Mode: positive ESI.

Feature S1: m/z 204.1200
55.935 (3); 60.045 (25) [C2H6NO+]; 60.082 (13) [C3H10N+]; 62.982 (4); 70.066 (5) [C4H8N+]; 84.045 (6) [C4H6NO+];
84.081 (4) [C5H10N+]; 85.029 (100) [C4H5O2+]; 100.076 (8) [C5H10NO+]; 101.017 (6); 101.080 (6); 114.055 (3);
126.066 (4); 128.071 (10) [C6H10NO2+ loss of C3H8O2]; 128.951 (9); 133.008 (10); 144.102 (4) [C7H14NO2+ loss of C2H4O2]; 145.050 (11) [C6H9O4+ loss of C3H9N];
151.018 (5); 158.117 (6) [C8H16NO2+ loss of CH2O2]; 172.072 (9); 204.122 (33) [precursor]
ID: Composition C9H18NO4+; not identified further. (p = 0.91). Retention 0.4 min.

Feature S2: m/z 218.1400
55.935 (7); 56.050 (7) [C3H6N+]; 60.081 (9) [C3H10N+]; 62.982 (9); 70.066 (5) [C4H8N+]; 72.081 (6) [C4H10N+];
80.948 (5); 82.945 (16); 84.081 (9) [C5H10N+]; 85.029 (100) [C4H5O2+]; 102.056 (9) [C4H8NO2+]; 126.091 (3);
128.071 (4) [C6H10NO2+ loss of C4H10O2]; 128.951 (7); 145.076 (9); 159.066 (11) [C7H11O4+ loss of C3H9N]; 161.018 (5); 172.097 (12) [C8H14NO3+ loss of C2H6O];
176.972 (5); 194.944 (5); 200.128 (5) [C10H18NO3+ loss of H2O]; 218.139 (35) [precursor]
ID: Composition C10H20NO4+; not identified further. (p = 0.99). Retention 0.6 min.

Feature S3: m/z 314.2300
57.034 (3); 60.082 (12) [C3H10N+]; 67.055 (1); 69.071 (4); 79.055 (2); 81.070 (1);
85.029 (100) [C4H5O2+]; 116.984 (2); 131.001 (5); 135.117 (3); 143.000 (1); 144.102 (1);
170.995 (1); 174.990 (2); 185.011 (3); 189.006 (5); 199.027 (1); 255.158 (7) [C14H23O4+ loss of C3H9N];
273.063 (9); 274.051 (2); 291.074 (8); 314.233 (43) [precursor]
ID: Composition C17H32NO4+; not identified further. Class: Fatty Acyls. (p = 1.00). Retention 4.7 min.

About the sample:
Species: Papio
MS platform: Q Exactive
Preparation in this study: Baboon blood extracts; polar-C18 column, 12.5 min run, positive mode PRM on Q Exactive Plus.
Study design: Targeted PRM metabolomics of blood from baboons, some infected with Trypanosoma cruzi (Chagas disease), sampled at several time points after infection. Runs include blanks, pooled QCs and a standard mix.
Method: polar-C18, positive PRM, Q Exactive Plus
Material: blood
Study: Massive UTEP BB Pos PRM 04192019
Repository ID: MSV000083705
